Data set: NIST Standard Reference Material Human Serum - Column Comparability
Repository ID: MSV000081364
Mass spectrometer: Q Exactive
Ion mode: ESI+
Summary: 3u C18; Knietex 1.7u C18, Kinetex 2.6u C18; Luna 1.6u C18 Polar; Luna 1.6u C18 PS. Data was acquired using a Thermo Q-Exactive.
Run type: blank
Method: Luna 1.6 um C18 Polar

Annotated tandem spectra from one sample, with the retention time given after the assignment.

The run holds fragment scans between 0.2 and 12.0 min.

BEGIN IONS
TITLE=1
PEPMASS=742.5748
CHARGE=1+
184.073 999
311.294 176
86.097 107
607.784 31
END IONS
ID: Lipid: PC O-34:3 (C42H80NO7P, [M+H]+). Only the total of carbons and double bonds is known. Retention 3.1 min.
Annotated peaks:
  311.294: C20H39O2+
  184.073: C5H15NO4P+
  86.097: C5H12N+

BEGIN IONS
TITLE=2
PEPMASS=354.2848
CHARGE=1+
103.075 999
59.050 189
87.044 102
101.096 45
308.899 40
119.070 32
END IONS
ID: Ion C17H40NO6+, likely [M+NH4]+ of C17H36O6; structure open. Likely class: Organooxygen compounds. (p = 0.95). Retention 2.6 min.
Structure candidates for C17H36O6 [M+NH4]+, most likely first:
  CCCCOCCOCCOCOCCOCCOCCCC: 25%
  other: 75%
Annotated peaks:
  103.075: C5H11O2+
  101.096: C6H13O+
  87.044: C4H7O2+
  59.050: C3H7O+

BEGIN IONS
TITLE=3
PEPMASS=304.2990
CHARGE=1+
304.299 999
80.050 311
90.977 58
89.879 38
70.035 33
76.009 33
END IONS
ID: The ion is C21H38N+. Likely class: Pyridines and derivatives. (p = 1.00). Retention 3.0 min.
Annotated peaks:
  304.299: C21H38N+ (precursor)
  80.050: C5H6N+

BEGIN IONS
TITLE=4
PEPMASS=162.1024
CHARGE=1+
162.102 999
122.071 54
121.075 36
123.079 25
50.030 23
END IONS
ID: The ion is C9H12N3+. (p = 0.98). Retention 2.5 min.
Annotated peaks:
  162.102: C9H12N3+ (precursor)
  123.079: C6H9N3+•
  122.071: C6H8N3+ loss of C3H4
  121.075: C7H9N2+ loss of C2H3N

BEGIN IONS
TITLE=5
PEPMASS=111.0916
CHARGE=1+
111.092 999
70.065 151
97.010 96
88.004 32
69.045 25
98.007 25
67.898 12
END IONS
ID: The ion is C6H11N2+. (p = 1.00). Retention 3.5 min.
Annotated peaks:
  111.092: C6H11N2+ (precursor)
  70.065: C4H8N+ loss of C2H3N
  69.045: C3H5N2+ loss of C3H6

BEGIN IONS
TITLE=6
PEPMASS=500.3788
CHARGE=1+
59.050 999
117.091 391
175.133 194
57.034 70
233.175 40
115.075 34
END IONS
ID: PPG (8), CC(O)COC(C)COC(C)COC(C)COC(C)COC(C)COC(C)COC(C)CO or a close isomer (C24H50O9, [M+NH4]+). Likely class: Organooxygen compounds. (p = 0.98). Retention 2.4 min.
Structure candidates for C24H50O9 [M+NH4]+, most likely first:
  PPG (8), CC(O)COC(C)COC(C)COC(C)COC(C)COC(C)COC(C)COC(C)CO: 39%
  CC(O)COC(C)COC(C)COC(C)COCC(C)OCC(C)OCC(C)OCC(C)O: 6%
  other: 55%
Annotated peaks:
  233.175: C12H25O4+
  175.133: C9H19O3+
  117.091: C6H13O2+
  59.050: C3H7O+
  57.034: C3H5O+

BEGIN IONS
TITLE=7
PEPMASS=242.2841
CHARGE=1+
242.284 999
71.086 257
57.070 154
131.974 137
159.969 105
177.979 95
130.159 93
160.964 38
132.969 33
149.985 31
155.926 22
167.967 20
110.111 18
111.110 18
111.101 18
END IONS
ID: The ion is C16H36N+. (p = 1.00). Retention 2.4 min.
Annotated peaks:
  242.284: C16H36N+ (precursor)
  130.159: C8H20N+
  71.086: C5H11+
  57.070: C4H9+

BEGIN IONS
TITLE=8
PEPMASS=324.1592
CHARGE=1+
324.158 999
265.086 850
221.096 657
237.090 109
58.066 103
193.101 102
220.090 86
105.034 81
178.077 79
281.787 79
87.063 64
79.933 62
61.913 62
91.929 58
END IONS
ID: The ion is C20H22NO3+. (p = 1.00). Retention 2.1 min.
Annotated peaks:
  324.158: C20H22NO3+ (precursor)
  265.086: C17H13O3+ loss of C3H9N
  237.090: C16H13O2+ loss of C4H9NO
  221.096: C16H13O+
  193.101: C15H13+
  105.034: C7H5O+
  58.066: C3H8N+

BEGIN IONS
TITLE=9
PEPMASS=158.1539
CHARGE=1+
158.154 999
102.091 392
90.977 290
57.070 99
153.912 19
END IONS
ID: Ion C9H20NO+, likely [M+H]+ of C9H19NO; structure open. (p = 0.99). Retention 3.4 min.
Annotated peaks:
  158.154: C9H20NO+ (precursor)
  102.091: C5H12NO+ loss of C4H8
  57.070: C4H9+

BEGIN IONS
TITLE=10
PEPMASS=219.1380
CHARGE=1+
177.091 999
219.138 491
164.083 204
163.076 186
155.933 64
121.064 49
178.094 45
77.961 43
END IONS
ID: The ion is C14H19O2+. (p = 0.99). Retention 2.2 min.
Structure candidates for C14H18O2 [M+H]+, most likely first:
  2,2,7,7-tetramethyl-3,6-dihydrofuro[3,2-g][1]benzofuran, CC1(C)Cc2ccc3c(c2O1)OC(C)(C)C3: 19%
  2,2-dimethyl-7-(2-methylprop-2-enoxy)-3H-1-benzofuran, C=C(C)COc1cccc2c1OC(C)(C)C2: 17%
  other: 64%
Annotated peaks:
  219.138: C14H19O2+ (precursor)
  177.091: C11H13O2+ loss of C3H6
  164.083: C10H12O2+•
  163.076: C10H11O2+ loss of C4H8
  121.064: C8H9O+ loss of C6H10O

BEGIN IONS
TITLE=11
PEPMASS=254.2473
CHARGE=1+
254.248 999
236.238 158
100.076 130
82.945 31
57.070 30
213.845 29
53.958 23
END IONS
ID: The ion is C16H32NO+. (p = 0.94). Retention 2.3 min.
Annotated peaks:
  254.248: C16H32NO+ (precursor)
  236.238: C16H30N+ loss of H2O
  100.076: C5H10NO+
  57.070: C4H9+

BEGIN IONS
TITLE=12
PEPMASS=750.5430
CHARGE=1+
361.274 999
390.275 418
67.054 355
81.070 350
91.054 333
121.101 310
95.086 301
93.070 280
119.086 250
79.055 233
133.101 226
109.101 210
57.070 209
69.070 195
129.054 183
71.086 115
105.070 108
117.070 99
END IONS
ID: Tentative: PE O-38:6 (C43H76NO7P, [M+H]+). (ether phosphatidylethanolamine). Retention 2.7 min.
Annotated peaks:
  390.275: C20H41NO4P+
  361.274: C23H37O3+
  133.101: C10H13+
  129.054: C6H9O3+
  121.101: C9H13+
  119.086: C9H11+
  117.070: C9H9+
  109.101: C8H13+
  105.070: C8H9+
  95.086: C7H11+
  93.070: C7H9+
  91.054: C7H7+
  81.070: C6H9+
  79.055: C6H7+
  67.054: C5H7+

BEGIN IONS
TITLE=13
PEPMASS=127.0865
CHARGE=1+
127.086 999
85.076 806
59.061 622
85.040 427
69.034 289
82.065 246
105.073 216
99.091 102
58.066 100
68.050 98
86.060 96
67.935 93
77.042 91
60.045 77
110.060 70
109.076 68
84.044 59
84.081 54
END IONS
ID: The ion is C6H11N2O+. (p = 1.00). Retention 2.5 min.
Annotated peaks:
  127.086: C6H11N2O+ (precursor)
  110.060: C6H8NO+ loss of NH3
  109.076: C6H9N2+ loss of H2O
  99.091: C5H11N2+ loss of CO
  86.060: C4H8NO+ loss of C2H3N
  85.076: C4H9N2+ loss of C2H2O
  85.040: C3H5N2O+ loss of C3H6
  84.081: C5H10N+ loss of HNCO
  84.044: C4H6NO+ loss of C2H5N
  82.065: C5H8N+ loss of CH3NO
  69.034: C4H5O+ loss of C2H6N2
  68.050: C4H6N+ loss of C2H5NO
  60.045: C2H6NO+ loss of C4H5N
  59.061: C2H7N2+ loss of C4H4O
  58.066: C3H8N+ loss of C3H3NO

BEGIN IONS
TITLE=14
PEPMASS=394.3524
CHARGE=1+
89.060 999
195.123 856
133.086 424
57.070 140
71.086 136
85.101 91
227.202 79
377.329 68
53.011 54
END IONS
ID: Ion C21H48NO5+, likely [M+NH4]+ of C21H44O5; structure open. Likely class: Organooxygen compounds. (p = 0.97). Retention 2.8 min.
Structure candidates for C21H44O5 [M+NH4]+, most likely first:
  2-[2-[2-(2-tridecoxyethoxy)ethoxy]ethoxy]ethanol, CCCCCCCCCCCCCOCCOCCOCCOCCO: 30%
  2-[2-[2-[2-(11-methyldodecoxy)ethoxy]ethoxy]ethoxy]ethanol, CC(C)CCCCCCCCCCOCCOCCOCCOCCO: 5%
  other: 65%
Annotated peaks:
  195.123: C8H19O5+
  85.101: C6H13+
  71.086: C5H11+
  57.070: C4H9+

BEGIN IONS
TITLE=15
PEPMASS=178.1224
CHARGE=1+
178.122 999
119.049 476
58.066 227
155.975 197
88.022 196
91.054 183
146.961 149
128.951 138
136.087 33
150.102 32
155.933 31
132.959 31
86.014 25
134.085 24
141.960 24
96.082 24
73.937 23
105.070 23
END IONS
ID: The ion is C11H16NO+. (p = 1.00). Retention 2.4 min.
Structure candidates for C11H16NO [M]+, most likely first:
  trimethyl(phenacyl)azanium, C[N+](C)(C)CC(=O)c1ccccc1: 23%
  (3-formylphenyl)methyl-trimethylazanium, C[N+](C)(C)Cc1cccc(C=O)c1: 18%
  (2-formylphenyl)methyl-trimethylazanium, C[N+](C)(C)Cc1ccccc1C=O: 17%
  (4-formylphenyl)methyl-trimethylazanium, C[N+](C)(C)Cc1ccc(C=O)cc1: 4%
  other: 38%
Annotated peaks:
  178.122: C11H16NO+ (precursor)
  119.049: C8H7O+ loss of C3H9N
  105.070: C8H9+ loss of C3H7NO
  96.082: C6H10N+ loss of C5H6O
  91.054: C7H7+ loss of C4H9NO
  58.066: C3H8N+

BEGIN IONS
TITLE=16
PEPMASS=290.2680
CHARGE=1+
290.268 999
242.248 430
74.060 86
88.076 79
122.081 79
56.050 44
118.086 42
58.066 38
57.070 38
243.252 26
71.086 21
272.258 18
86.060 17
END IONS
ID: The ion is C16H36NO3+. Likely class: Organonitrogen compounds. (p = 0.99). Retention 2.3 min.
Annotated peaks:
  290.268: C16H36NO3+ (precursor)
  272.258: C16H34NO2+ loss of H2O
  242.248: C15H32NO+ loss of CH4O2
  122.081: C4H12NO3+
  118.086: C5H12NO2+
  88.076: C4H10NO+
  74.060: C3H8NO+
  71.086: C5H11+
  58.066: C3H8N+
  57.070: C4H9+
  56.050: C3H6N+

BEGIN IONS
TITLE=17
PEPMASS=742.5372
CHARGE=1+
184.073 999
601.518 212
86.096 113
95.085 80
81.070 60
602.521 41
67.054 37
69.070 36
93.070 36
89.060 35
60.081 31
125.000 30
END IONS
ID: The ion is C41H77NO8P+. Likely class: Glycerophospholipids. (p = 1.00). Retention 2.5 min.
Annotated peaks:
  601.518: C39H69O4+
  184.073: C5H15NO4P+
  95.085: C7H11+
  86.096: C5H12N+
  81.070: C6H9+

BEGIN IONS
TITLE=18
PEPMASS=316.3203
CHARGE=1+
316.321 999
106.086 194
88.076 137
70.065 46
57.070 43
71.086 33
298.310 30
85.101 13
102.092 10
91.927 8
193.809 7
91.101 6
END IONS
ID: The ion is C19H42NO2+. (p = 1.00). Retention 2.4 min.
Annotated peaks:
  316.321: C19H42NO2+ (precursor)
  298.310: C19H40NO+ loss of H2O
  85.101: C6H13+
  71.086: C5H11+
  57.070: C4H9+

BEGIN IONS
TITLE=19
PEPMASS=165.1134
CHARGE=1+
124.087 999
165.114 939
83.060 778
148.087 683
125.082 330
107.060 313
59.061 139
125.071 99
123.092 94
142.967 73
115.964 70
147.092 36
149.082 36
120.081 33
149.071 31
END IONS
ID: The ion is C8H13N4+. (p = 1.00). Retention 2.5 min.
Annotated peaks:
  165.114: C8H13N4+ (precursor)
  148.087: C8H10N3+ loss of NH3
  125.082: C5H9N4+ loss of C3H4
  124.087: C6H10N3+ loss of C2H3N
  123.092: C7H11N2+ loss of CH2N2
  107.060: C6H7N2+ loss of C2H6N2
  83.060: C4H7N2+ loss of C4H6N2
  59.061: C2H7N2+

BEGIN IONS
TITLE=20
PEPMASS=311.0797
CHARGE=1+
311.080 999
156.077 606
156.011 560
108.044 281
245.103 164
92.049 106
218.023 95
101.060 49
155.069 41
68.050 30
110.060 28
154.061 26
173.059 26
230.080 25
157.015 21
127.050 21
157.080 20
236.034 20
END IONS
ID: Neutral formula C12H14N4O4S ([M+H]+); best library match Sulfadimethoxine, SMILES O(C)c1nc(NS(=O)(=O)c2ccc(N)cc2)cc(OC)n1. Ambiguous: Sulfadoxine (COc1ncnc(NS(=O)(=O)c2ccc(N)cc2)c1OC) fits too. Retention 2.3 min.
Annotated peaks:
  311.080: C12H15N4O4S+ (precursor)
  245.103: C12H13N4O2+ loss of H2O2S
  218.023: C6H8N3O4S+ loss of C6H7N
  156.077: C6H10N3O2+
  156.011: C6H6NO2S+
  154.061: C6H8N3O2+
  127.050: C5H7N2O2+
  110.060: C6H8NO+
  108.044: C6H6NO+
  92.049: C6H6N+

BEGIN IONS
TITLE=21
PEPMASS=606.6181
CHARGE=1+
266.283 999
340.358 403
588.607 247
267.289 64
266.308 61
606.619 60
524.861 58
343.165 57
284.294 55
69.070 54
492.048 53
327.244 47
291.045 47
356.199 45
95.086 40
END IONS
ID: The ion is C40H80NO2+. Likely class: Sphingolipids. (p = 1.00). Retention 3.1 min.
Annotated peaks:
  606.619: C40H80NO2+ (precursor)
  588.607: C40H78NO+ loss of H2O
  340.358: C22H46NO+
  284.294: C18H38NO+
  266.283: C18H36N+
  95.086: C7H11+
  69.070: C5H9+

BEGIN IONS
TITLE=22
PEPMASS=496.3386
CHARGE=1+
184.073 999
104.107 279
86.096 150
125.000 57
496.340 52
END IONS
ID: [M+H]+ of LPC 16:0, C24H50NO7P (rule-based lipid annotation). Retention 2.6 min.
Annotated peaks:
  496.340: C24H51NO7P+ (precursor)
  184.073: C5H15NO4P+
  125.000: C2H6O4P+
  104.107: C5H14NO+
  86.096: C5H12N+

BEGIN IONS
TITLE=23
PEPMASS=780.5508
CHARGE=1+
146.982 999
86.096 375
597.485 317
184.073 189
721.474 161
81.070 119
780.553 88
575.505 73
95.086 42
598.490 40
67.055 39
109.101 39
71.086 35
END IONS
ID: Ion C42H80NNaO8P+, likely [M+Na]+ of C42H80NO8P; structure open. Likely class: Glycerophospholipids. (p = 0.98). Retention 3.1 min.
Annotated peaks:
  780.553: C42H80NNaO8P+ (precursor)
  721.474: C39H71NaO8P+ loss of C3H9N
  575.505: C37H67O4+
  146.982: C2H5NaO4P+
  95.086: C7H11+
  86.096: C5H12N+
  81.070: C6H9+

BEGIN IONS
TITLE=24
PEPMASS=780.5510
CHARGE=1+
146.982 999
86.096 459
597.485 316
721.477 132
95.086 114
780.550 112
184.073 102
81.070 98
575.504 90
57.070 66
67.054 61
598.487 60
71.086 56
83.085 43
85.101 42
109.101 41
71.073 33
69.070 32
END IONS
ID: The ion is C42H80NNaO8P+. Likely class: Glycerophospholipids. (p = 0.96). Retention 2.4 min.
Annotated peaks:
  780.550: C42H80NNaO8P+ (precursor)
  721.477: C39H71NaO8P+ loss of C3H9N
  575.504: C37H67O4+
  146.982: C2H5NaO4P+
  109.101: C8H13+
  95.086: C7H11+
  86.096: C5H12N+
  85.101: C6H13+
  83.085: C6H11+
  81.070: C6H9+
  71.086: C5H11+
  67.054: C5H7+
  57.070: C4H9+

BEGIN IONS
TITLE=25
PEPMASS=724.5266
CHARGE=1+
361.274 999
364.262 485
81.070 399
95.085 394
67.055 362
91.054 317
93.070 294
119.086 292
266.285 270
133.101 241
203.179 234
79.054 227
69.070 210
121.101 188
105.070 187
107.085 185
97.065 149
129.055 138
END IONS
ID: The ion is C41H75NO7P+. Likely class: Glycerophospholipids. (p = 1.00). Retention 2.6 min.
Annotated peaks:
  361.274: C23H37O3+
  266.285: C18H36N+
  203.179: C15H23+
  133.101: C10H13+
  129.055: C6H9O3+
  121.101: C9H13+
  119.086: C9H11+
  107.085: C8H11+
  105.070: C8H9+
  97.065: C6H9O+
  95.085: C7H11+
  93.070: C7H9+
  91.054: C7H7+
  81.070: C6H9+
  79.054: C6H7+
  69.070: C5H9+
  67.055: C5H7+

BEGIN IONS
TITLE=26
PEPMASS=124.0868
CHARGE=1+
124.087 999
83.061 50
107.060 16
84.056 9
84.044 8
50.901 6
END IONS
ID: The ion is C6H10N3+. (p = 1.00). Retention 2.8 min.
Annotated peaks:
  124.087: C6H10N3+ (precursor)
  107.060: C6H7N2+ loss of NH3
  84.056: C3H6N3+ loss of C3H4
  83.061: C4H7N2+ loss of C2H3N
